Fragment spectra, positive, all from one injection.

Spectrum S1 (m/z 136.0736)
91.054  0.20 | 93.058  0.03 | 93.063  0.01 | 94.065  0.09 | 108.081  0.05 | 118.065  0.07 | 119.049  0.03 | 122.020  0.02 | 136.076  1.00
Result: The ion is C8H10NO+. Confidence 0.92. RT 1.0 min.
Peaks: 136.076: precursor | 119.049: C8H7O+ | 118.065: C8H8N+ | 108.081: C7H10N+ | 94.065: C6H8N+ | 91.054: C7H7+

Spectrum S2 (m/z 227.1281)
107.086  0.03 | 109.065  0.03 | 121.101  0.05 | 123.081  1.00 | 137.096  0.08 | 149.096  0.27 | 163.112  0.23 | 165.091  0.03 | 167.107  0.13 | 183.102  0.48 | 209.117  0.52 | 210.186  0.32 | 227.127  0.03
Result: The ion is C12H19O4+. Confidence 0.98. RT 4.9 min.
Peaks: 227.127: precursor | 209.117: C12H17O3+ | 183.102: C10H15O3+ | 167.107: C10H15O2+ | 163.112: C11H15O+ | 149.096: C10H13O+ | 137.096: C9H13O+ | 123.081: C8H11O+ | 121.101: C9H13+

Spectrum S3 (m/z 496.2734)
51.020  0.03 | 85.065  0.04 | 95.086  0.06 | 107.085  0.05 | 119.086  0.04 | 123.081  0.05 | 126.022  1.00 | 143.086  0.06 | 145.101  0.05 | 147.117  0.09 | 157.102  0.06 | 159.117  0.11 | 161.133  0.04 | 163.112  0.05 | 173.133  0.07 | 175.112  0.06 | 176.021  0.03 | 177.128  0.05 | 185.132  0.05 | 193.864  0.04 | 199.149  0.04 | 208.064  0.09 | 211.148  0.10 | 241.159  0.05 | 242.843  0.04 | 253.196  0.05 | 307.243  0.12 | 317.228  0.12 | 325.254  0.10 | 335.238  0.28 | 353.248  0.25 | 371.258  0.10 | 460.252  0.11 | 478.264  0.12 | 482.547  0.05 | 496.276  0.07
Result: The ion is C26H42NO6S+. May be an in-source fragment. Confidence 1.00. RT 6.3 min.
Peaks: 496.276: precursor | 478.264: C26H40NO5S+ | 460.252: C26H38NO4S+ | 371.258: C24H35O3+ | 353.248: C24H33O2+ | 335.238: C24H31O+ | 325.254: C23H33O+ | 307.243: C23H31+ | 253.196: C19H25+ | 241.159: C17H21O+ | 211.148: C16H19+ | 208.064: C7H14NO4S+ | 185.132: C14H17+ | 177.128: C12H17O+ | 175.112: C12H15O+ | 173.133: C13H17+ | 163.112: C11H15O+ | 161.133: C12H17+ | 159.117: C12H15+ | 147.117: C11H15+ | 145.101: C11H13+ | 143.086: C11H11+ | 126.022: C2H8NO3S+ | 123.081: C8H11O+ | 119.086: C9H11+ | 107.085: C8H11+ | 95.086: C7H11+

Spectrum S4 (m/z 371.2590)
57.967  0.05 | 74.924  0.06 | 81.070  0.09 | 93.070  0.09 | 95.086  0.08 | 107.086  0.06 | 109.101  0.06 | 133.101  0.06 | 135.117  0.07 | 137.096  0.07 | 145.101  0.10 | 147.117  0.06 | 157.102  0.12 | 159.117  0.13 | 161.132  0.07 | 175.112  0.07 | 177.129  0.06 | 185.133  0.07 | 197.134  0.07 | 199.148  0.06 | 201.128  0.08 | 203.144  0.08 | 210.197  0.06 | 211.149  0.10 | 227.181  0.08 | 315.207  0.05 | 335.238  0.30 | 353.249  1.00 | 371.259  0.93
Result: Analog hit: 9-acetyl-17-hydroxy-10,14-dimethyl-20-oxahexacyclo[11.9.0.0<2,10>.0<4,9>.0<14, 19>.0<19,21>]docosane | CC(=O)C12CCCCC1CC1C3CC4OC45CC(O)CCC5(C)C3CCC12C | [M+H]+ | delta -16.0313 | -CH4. Ion C24H35O3+, neutral C24H34O3. Treat the relationship as a lead only. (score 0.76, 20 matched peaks). RT 6.9 min.
Peaks: 371.259: precursor | 353.249: C24H33O2+ | 335.238: C24H31O+ | 211.149: C16H19+ | 203.144: C14H19O+ | 201.128: C14H17O+ | 199.148: C15H19+ | 197.134: C15H17+ | 185.133: C14H17+ | 177.129: C12H17O+ | 175.112: C12H15O+ | 161.132: C12H17+ | 159.117: C12H15+ | 157.102: C12H13+ | 147.117: C11H15+ | 145.101: C11H13+ | 135.117: C10H15+ | 133.101: C10H13+ | 109.101: C8H13+ | 107.086: C8H11+ | 95.086: C7H11+ | 93.070: C7H9+ | 81.070: C6H9+

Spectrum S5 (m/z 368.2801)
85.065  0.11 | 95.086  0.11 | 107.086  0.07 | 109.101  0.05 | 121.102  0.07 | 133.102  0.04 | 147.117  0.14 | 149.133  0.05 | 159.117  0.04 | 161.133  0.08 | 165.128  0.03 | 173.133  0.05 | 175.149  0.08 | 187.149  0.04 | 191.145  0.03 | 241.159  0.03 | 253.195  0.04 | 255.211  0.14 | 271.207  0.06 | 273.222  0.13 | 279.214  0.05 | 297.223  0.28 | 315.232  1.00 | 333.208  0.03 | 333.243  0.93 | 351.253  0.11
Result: Likely formula C21H34O4 ([M+NH4]+, ion C21H38NO4+). Confidence 0.98. RT 7.2 min.
Possible structures for C21H34O4 [M+NH4]+ (probability): CC(=O)C1CCC2(O)C3CCC4CC(O)CCC4(C)C3(O)CCC12C: 0.12 | 3alpha,20alpha,21-Trihydroxy-5beta-pregnane-11-one, CC12CC(=O)C3C(CCC4CC(O)CCC43C)C1CCC2C(O)CO: 0.11 | Pregnanetriolone, CC(O)C1(O)CCC2C3CCC4CC(O)CCC4(C)C3C(=O)CC21C: 0.07 | CC(=O)C1CCC2C3CCC4CC(O)CCC4(C)C3C(O)C(O)C12C: 0.03 | none of these: 0.67
Peaks: 351.253: C21H35O4+ | 333.243: C21H33O3+ | 315.232: C21H31O2+ | 297.223: C21H29O+ | 273.222: C19H29O+ | 255.211: C19H27+ | 175.149: C13H19+ | 173.133: C13H17+ | 161.133: C12H17+ | 149.133: C11H17+ | 147.117: C11H15+ | 133.102: C10H13+ | 121.102: C9H13+ | 109.101: C8H13+ | 107.086: C8H11+ | 95.086: C7H11+ | 85.065: C5H9O+

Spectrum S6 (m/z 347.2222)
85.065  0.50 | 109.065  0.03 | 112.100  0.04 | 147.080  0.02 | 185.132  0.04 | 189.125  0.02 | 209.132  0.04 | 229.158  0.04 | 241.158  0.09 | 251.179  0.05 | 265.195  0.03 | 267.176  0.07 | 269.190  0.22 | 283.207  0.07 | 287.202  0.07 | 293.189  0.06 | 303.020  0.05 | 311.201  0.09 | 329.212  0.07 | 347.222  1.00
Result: Likely formula C21H30O4 ([M+H]+, ion C21H31O4+). Confidence 0.97. RT 7.7 min.
Possible structures for C21H30O4 [M+H]+ (probability): CC(=O)C1CCC2C3=CC(=O)C4CC(O)CCC4(C)C3C(O)CC12C: 0.09 | CC(=O)C1CCC2C3=CC(=O)C4CC(O)C(O)CC4(C)C3CCC12C: 0.06 | CC(=O)C1CCC2C3C(=O)C=C4CC(O)CCC4(C)C3C(O)CC12C: 0.05 | CC(=O)C1CCC2C3CC(O)C4=CC(=O)CC(O)C4(C)C3CCC12C: 0.04 | none of these: 0.76
Peaks: 347.222: precursor | 329.212: C21H29O3+ | 311.201: C21H27O2+ | 287.202: C19H27O2+ | 283.207: C20H27O+ | 269.190: C19H25O+ | 265.195: C20H25+ | 241.158: C17H21O+ | 229.158: C16H21O+ | 185.132: C14H17+ | 147.080: C10H11O+ | 109.065: C7H9O+ | 85.065: C5H9O+

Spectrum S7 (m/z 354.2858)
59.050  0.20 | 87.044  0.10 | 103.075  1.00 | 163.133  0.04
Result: Likely formula C17H36O6 ([M+NH4]+, ion C17H40NO6+). Confidence 0.95. RT 7.8 min.
Possible structures for C17H36O6 [M+NH4]+ (probability): CCCCOCCOCCOCOCCOCCOCCCC: 0.42 | none of these: 0.58
Peaks: 103.075: C5H11O2+ | 87.044: C4H7O2+ | 59.050: C3H7O+

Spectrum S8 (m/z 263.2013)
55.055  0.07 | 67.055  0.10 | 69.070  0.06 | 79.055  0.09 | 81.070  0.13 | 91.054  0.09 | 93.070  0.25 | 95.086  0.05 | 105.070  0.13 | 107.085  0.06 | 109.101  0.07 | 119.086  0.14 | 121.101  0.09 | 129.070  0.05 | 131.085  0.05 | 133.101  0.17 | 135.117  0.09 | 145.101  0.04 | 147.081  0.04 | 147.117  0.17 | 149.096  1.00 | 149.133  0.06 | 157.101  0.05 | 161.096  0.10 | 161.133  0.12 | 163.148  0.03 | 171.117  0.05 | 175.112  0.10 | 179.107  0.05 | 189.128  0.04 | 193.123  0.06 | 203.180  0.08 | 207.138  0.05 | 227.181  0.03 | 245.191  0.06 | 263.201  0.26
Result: The ion is C17H27O2+. Confidence 1.00. RT 8.3 min.
Peaks: 263.201: precursor | 245.191: C17H25O+ | 207.138: C13H19O2+ | 203.180: C15H23+ | 193.123: C12H17O2+ | 189.128: C13H17O+ | 179.107: C11H15O2+ | 175.112: C12H15O+ | 161.133: C12H17+ | 161.096: C11H13O+ | 149.133: C11H17+ | 149.096: C10H13O+ | 147.117: C11H15+ | 135.117: C10H15+ | 133.101: C10H13+ | 131.085: C10H11+ | 129.070: C10H9+ | 121.101: C9H13+ | 119.086: C9H11+ | 109.101: C8H13+ | 107.085: C8H11+ | 105.070: C8H9+ | 95.086: C7H11+ | 93.070: C7H9+ | 91.054: C7H7+ | 81.070: C6H9+ | 79.055: C6H7+ | 69.070: C5H9+ | 67.055: C5H7+ | 55.055: C4H7+

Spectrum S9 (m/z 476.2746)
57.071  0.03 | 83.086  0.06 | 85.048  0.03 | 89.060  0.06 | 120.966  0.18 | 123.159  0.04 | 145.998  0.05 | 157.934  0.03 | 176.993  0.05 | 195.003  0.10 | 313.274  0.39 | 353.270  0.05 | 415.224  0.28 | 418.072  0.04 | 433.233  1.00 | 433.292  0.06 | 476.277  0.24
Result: Likely formula C21H44NO7P ([M+Na]+, ion C21H44NNaO7P+). Confidence 0.97. RT 8.8 min.
Peaks: 476.277: precursor | 433.233: C19H39NaO7P+ | 313.274: C19H37O3+ | 195.003: C3H9NaO6P+ | 176.993: C3H7NaO5P+ | 145.998: C2H6NNaO3P+ | 89.060: C4H9O2+ | 83.086: C6H11+

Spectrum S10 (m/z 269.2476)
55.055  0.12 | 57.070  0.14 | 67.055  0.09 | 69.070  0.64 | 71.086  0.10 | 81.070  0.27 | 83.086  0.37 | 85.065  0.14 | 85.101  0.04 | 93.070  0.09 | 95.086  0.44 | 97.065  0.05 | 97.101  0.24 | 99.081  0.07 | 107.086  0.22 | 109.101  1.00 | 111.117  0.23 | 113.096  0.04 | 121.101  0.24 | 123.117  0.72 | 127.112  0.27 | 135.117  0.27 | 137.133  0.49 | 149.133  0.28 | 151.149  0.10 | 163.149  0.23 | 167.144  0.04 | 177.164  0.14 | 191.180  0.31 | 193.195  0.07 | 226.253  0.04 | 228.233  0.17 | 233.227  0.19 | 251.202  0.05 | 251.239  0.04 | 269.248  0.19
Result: Level 3: related to FA 16:1, with +CH2 (+14.0157 Da). Formula C17H32O2, [M+H]+. Probably one more CH2 (methylated form or homolog); the site is not known. The link is tentative. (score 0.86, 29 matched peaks). RT 9.3 min.
Peaks: 269.248: precursor | 233.227: C17H29+ | 191.180: C14H23+ | 167.144: C11H19O+ | 151.149: C11H19+ | 137.133: C10H17+ | 135.117: C10H15+ | 127.112: C8H15O+ | 123.117: C9H15+ | 121.101: C9H13+ | 113.096: C7H13O+ | 111.117: C8H15+ | 109.101: C8H13+ | 107.086: C8H11+ | 99.081: C6H11O+ | 97.101: C7H13+ | 97.065: C6H9O+ | 95.086: C7H11+ | 93.070: C7H9+ | 85.101: C6H13+ | 85.065: C5H9O+ | 83.086: C6H11+ | 81.070: C6H9+ | 71.086: C5H11+ | 69.070: C5H9+ | 67.055: C5H7+ | 57.070: C4H9+ | 55.055: C4H7+

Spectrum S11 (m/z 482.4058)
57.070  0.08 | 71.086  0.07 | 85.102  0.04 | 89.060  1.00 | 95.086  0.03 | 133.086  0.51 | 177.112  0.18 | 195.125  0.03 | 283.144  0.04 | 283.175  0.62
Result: Likely formula C25H52O7 ([M+NH4]+, ion C25H56NO7+). Class: Organooxygen compounds. Confidence 0.92. RT 9.8 min.
Possible structures for C25H52O7 [M+NH4]+ (probability): CCCCCCCCCCCCCOCCOCCOCCOCCOCCOCCO: 0.28 | CCCCCCCCCCCC(C)OCCOCCOCCOCCOCCOCCO (in silico): 0.06 | none of these: 0.66
Peaks: 283.175: C12H27O7+ | 71.086: C5H11+ | 57.070: C4H9+

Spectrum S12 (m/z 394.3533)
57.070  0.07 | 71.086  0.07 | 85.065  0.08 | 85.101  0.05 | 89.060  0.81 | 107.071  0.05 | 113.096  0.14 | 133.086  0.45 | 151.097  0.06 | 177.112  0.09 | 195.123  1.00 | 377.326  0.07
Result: Likely formula C21H44O5 ([M+NH4]+, ion C21H48NO5+). Confidence 0.96. RT 9.8 min.
Possible structures for C21H44O5 [M+NH4]+ (probability): 2-[2-[2-(2-tridecoxyethoxy)ethoxy]ethoxy]ethanol, CCCCCCCCCCCCCOCCOCCOCCOCCO: 0.13 | 2-[2-[2-(2-tridecan-7-yloxyethoxy)ethoxy]ethoxy]ethanol, CCCCCCC(CCCCCC)OCCOCCOCCOCCO: 0.06 | CCCCCCCCCCCC(C)OCCOCCOCCOCCO (in silico): 0.04 | none of these: 0.77
Peaks: 377.326: C21H45O5+ | 195.123: C8H19O5+ | 151.097: C6H15O4+ | 113.096: C7H13O+ | 107.071: C4H11O3+ | 85.101: C6H13+ | 85.065: C5H9O+ | 71.086: C5H11+ | 57.070: C4H9+

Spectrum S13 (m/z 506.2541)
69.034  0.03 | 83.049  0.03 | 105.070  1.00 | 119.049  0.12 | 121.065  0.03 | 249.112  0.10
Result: Tentative composition C30H36NO6+. Confidence 0.54. RT 9.9 min.
Peaks: 249.112: C14H17O4+ | 119.049: C8H7O+ | 105.070: C8H9+

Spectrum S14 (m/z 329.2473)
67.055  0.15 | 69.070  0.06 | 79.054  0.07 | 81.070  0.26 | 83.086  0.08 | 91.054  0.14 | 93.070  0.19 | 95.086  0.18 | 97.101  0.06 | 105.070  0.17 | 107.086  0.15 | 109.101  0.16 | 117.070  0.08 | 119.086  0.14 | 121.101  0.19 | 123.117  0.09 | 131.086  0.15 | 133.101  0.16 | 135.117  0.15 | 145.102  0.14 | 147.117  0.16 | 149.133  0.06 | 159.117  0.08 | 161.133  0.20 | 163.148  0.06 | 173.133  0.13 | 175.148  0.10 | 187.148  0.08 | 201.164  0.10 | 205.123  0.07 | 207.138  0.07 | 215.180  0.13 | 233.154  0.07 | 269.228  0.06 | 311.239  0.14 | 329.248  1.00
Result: The ion is C22H33O2+. Confidence 1.00. RT 10.1 min.
Peaks: 329.248: precursor | 233.154: C15H21O2+ | 215.180: C16H23+ | 207.138: C13H19O2+ | 205.123: C13H17O2+ | 201.164: C15H21+ | 187.148: C14H19+ | 175.148: C13H19+ | 173.133: C13H17+ | 163.148: C12H19+ | 161.133: C12H17+ | 159.117: C12H15+ | 149.133: C11H17+ | 147.117: C11H15+ | 145.102: C11H13+ | 135.117: C10H15+ | 133.101: C10H13+ | 131.086: C10H11+ | 123.117: C9H15+ | 121.101: C9H13+ | 119.086: C9H11+ | 117.070: C9H9+ | 109.101: C8H13+ | 107.086: C8H11+ | 105.070: C8H9+ | 97.101: C7H13+ | 95.086: C7H11+ | 93.070: C7H9+ | 91.054: C7H7+ | 83.086: C6H11+ | 81.070: C6H9+ | 79.054: C6H7+ | 69.070: C5H9+ | 67.055: C5H7+

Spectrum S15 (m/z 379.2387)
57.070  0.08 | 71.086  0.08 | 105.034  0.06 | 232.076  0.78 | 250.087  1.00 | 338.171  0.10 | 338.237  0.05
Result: Octocrylene, CCCCC(CC)COC(=O)C(C#N)=C(c1ccccc1)c1ccccc1; C24H27NO2, [M+NH4]+. No standard was run. Class: Benzene and substituted derivatives. Confidence 0.95. RT 10.1 min.
Possible structures for C24H27NO2 [M+NH4]+ (probability): Octocrylene, CCCCC(CC)COC(=O)C(C#N)=C(c1ccccc1)c1ccccc1: 0.95 | none of these: 0.05
Peaks: 250.087: C16H12NO2+ from *OC(=O)C(C#N)=C(c1ccccc1)c1ccccc1 | 105.034: C7H5O+ | 71.086: C5H11+ | 57.070: C4H9+ from *CCCC

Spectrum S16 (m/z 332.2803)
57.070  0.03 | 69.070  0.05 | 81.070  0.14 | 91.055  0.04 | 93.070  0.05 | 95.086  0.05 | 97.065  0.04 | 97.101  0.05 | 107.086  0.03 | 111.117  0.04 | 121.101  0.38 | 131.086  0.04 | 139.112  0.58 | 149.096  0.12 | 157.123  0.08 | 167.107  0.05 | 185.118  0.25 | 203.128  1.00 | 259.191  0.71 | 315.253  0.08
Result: Dibutyl sebacate, CCCCOC(=O)CCCCCCCCC(=O)OCCCC; C18H34O4, [M+NH4]+. No standard was run. Class: Fatty Acyls. Confidence 0.94. RT 10.2 min.
Possible structures for C18H34O4 [M+NH4]+ (probability): Dibutyl sebacate, CCCCOC(=O)CCCCCCCCC(=O)OCCCC: 0.94 | none of these: 0.06
Peaks: 315.253: C18H35O4+ | 259.191: C14H27O4+ from *OC(=O)CCCCCCCCC(=O)OCCCC | 203.128: C10H19O4+ | 167.107: C10H15O2+ | 157.123: C9H17O2+ from *CCCCC(=O)OCCCC | 149.096: C10H13O+ | 139.112: C9H15O+ | 121.101: C9H13+ | 97.101: C7H13+ | 95.086: C7H11+ | 93.070: C7H9+ | 81.070: C6H9+ | 69.070: C5H9+

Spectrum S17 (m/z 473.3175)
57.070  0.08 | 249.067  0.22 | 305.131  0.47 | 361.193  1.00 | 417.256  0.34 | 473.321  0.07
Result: Likely formula C29H45O3P ([M+H]+, ion C29H46O3P+). Confidence 0.92. RT 10.7 min.
Possible structures for C29H45O3P [M+H]+ (probability): CC(C)(C)c1ccc(OP(C)(=O)Oc2ccc(C(C)(C)C)cc2C(C)(C)C)c(C(C)(C)C)c1: 0.25 | bis(2,4-ditert-butylphenyl) methyl phosphite, COP(Oc1ccc(C(C)(C)C)cc1C(C)(C)C)Oc1ccc(C(C)(C)C)cc1C(C)(C)C: 0.14 | Cc1cc(C(C)(C)C)c(OP(O)Oc2ccc(C(C)(C)C)cc2C(C)(C)C)c(C(C)(C)C)c1: 0.11 | none of these: 0.50
Peaks: 473.321: precursor | 417.256: C25H38O3P+ | 361.193: C21H30O3P+ | 305.131: C17H22O3P+ | 249.067: C13H14O3P+ | 57.070: C4H9+

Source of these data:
Organism or sample type: Mus musculus
Acquired on: Q Exactive
Study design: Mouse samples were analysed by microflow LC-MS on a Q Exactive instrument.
Preparation in this study: Microflow LC on a Q Exactive.
Method: microflow LC, Q Exactive
Dataset: 07192021 samples QE data
Keywords: mouse
